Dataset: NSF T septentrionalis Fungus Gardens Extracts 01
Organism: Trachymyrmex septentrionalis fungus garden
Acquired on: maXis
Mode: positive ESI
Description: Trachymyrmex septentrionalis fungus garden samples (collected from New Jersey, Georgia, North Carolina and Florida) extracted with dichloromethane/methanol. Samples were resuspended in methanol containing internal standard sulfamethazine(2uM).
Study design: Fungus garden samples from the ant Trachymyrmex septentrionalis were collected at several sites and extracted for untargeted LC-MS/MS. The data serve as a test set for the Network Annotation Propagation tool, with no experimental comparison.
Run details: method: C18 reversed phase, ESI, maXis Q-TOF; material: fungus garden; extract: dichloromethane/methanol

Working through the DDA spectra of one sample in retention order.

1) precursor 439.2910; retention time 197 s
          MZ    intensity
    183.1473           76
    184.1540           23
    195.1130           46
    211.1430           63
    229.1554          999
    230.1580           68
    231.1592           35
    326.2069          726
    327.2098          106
Ion C22H39N4O5+, likely [M+H]+ of C22H38N4O5; structure open. Likely class: Polypeptides.
Chance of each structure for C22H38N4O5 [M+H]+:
CC(C)CC(N)C(=O)N1CCCC1C(=O)N1CCCC1C(=O)NC(CC(C)C)C(=O)O 0.06
CCC(C)C(N)C(=O)N1CCCC1C(=O)N1CCCC1C(=O)NC(CC(C)C)C(=O)O (in silico) 0.05
CCC(C)C(N)C(=O)N1CCCC1C(=O)N1CCCC1C(=O)NC(C(=O)O)C(C)CC (in silico) 0.04
other 0.85
Peak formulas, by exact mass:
326.2069: C16H28N3O4+ loss of C6H11NO
229.1554: C11H21N2O3+
211.1430: C11H19N2O2+
195.1130: C10H15N2O2+

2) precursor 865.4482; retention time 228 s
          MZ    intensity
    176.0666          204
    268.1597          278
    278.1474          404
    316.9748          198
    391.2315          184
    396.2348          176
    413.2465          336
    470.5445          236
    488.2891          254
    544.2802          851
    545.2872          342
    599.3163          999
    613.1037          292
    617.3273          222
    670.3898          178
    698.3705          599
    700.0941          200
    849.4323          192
No annotation.

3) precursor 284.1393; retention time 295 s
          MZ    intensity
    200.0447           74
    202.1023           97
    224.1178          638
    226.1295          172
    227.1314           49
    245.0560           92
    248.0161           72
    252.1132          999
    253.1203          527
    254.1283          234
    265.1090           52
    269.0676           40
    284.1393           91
Tentative composition C16H18N3O2+.
Peak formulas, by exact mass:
284.1393: C16H18N3O2+ precursor
254.1283: C15H16N3O+ loss of CH2O
253.1203: C15H15N3O+•
252.1132: C15H14N3O+ loss of CH4O
224.1178: C14H14N3+ loss of C2H4O2
200.0447: C10H6N3O2+ loss of C6H12

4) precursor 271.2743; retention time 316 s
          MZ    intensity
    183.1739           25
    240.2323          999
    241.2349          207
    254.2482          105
Ion C16H35N2O+, likely [M+H]+ of C16H34N2O; structure open.
Chance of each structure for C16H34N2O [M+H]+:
N-[3-(methylamino)propyl]dodecanamide, CCCCCCCCCCCC(=O)NCCCNC 0.30
N-(3-aminopropyl)-N-methyldodecanamide, CCCCCCCCCCCC(=O)N(C)CCCN 0.07
other 0.63
Peak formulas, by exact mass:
254.2482: C16H32NO+ loss of NH3
240.2323: C15H30NO+ loss of CH5N

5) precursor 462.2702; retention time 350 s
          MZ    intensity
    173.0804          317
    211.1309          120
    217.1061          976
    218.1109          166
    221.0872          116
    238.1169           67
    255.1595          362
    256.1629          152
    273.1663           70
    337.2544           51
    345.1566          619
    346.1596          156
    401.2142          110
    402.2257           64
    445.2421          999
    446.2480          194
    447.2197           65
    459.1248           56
Ion C22H40NO9+, likely [M+NH4]+ of C22H36O9; structure open. Likely class: Carboxylic acids and derivatives.
Peak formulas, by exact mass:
445.2421: C22H37O9+ loss of NH3
255.1595: C14H23O4+
217.1061: C10H17O5+
173.0804: C8H13O4+

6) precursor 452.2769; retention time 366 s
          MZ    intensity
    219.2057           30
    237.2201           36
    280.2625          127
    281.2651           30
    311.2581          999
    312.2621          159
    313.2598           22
[M+H]+ of LPE 16:1, C21H42NO7P (rule-based lipid annotation).
Peak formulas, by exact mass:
311.2581: C19H35O3+ loss of C2H8NO4P
280.2625: C18H34NO+ loss of C3H9O6P

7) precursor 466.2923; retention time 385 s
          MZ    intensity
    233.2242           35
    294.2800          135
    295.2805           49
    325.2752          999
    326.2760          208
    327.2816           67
lysophosphatidylethanolamine; LPE 17:1; C22H44NO7P; [M+H]+.
Peak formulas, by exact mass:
294.2800: C19H36NO+ loss of C3H9O6P

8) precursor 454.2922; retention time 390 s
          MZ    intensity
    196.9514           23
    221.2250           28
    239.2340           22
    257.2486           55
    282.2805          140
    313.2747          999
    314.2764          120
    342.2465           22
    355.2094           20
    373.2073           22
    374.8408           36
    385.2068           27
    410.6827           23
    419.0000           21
lysophosphatidylethanolamine; LPE 16:0; C21H44NO7P; [M+H]+. Branching and the place of the chain on the backbone are not determined.
Peak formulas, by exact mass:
313.2747: C19H37O3+ loss of C2H8NO4P

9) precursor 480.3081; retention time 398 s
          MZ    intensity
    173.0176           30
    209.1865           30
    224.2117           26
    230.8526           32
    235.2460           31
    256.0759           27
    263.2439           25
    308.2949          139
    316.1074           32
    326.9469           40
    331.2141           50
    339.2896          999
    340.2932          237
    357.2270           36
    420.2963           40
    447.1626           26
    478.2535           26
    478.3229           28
Level 3: LPE 18:1 | C23H46NO7P | [M+H]+. Double-bond position and branching are not determined.
Peak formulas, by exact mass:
339.2896: C21H39O3+ loss of C2H8NO4P
308.2949: C20H38NO+ loss of C3H9O6P

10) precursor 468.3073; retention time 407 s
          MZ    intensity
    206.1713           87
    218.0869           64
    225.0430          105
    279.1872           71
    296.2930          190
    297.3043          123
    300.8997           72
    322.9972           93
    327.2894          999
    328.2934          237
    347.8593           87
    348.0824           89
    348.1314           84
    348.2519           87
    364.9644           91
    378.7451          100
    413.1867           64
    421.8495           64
lysophosphatidylethanolamine; LPE 17:0; C22H46NO7P; [M+H]+.
Peak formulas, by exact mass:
348.2519: C21H34NO3+ loss of CH13O4P
327.2894: C20H39O3+ loss of C2H8NO4P

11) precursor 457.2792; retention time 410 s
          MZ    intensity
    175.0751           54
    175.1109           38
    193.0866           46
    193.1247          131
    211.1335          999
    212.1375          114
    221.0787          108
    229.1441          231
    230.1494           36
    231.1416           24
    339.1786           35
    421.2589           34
Composition C24H41O8+; not identified further.
Peak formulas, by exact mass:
229.1441: C12H21O4+
211.1335: C12H19O3+
193.0866: C11H13O3+
175.0751: C11H11O2+

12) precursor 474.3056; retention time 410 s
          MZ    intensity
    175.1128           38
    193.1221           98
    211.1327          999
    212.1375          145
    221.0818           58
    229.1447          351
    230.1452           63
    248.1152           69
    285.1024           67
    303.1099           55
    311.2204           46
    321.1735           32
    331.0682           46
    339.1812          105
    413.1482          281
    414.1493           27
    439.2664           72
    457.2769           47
Ion C24H44NO8+, likely [M+NH4]+ of C24H40O8; structure open.
Peak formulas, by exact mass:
457.2769: C24H41O8+ loss of NH3
311.2204: C18H31O4+ loss of C6H13NO4
211.1327: C12H19O3+
193.1221: C12H17O2+
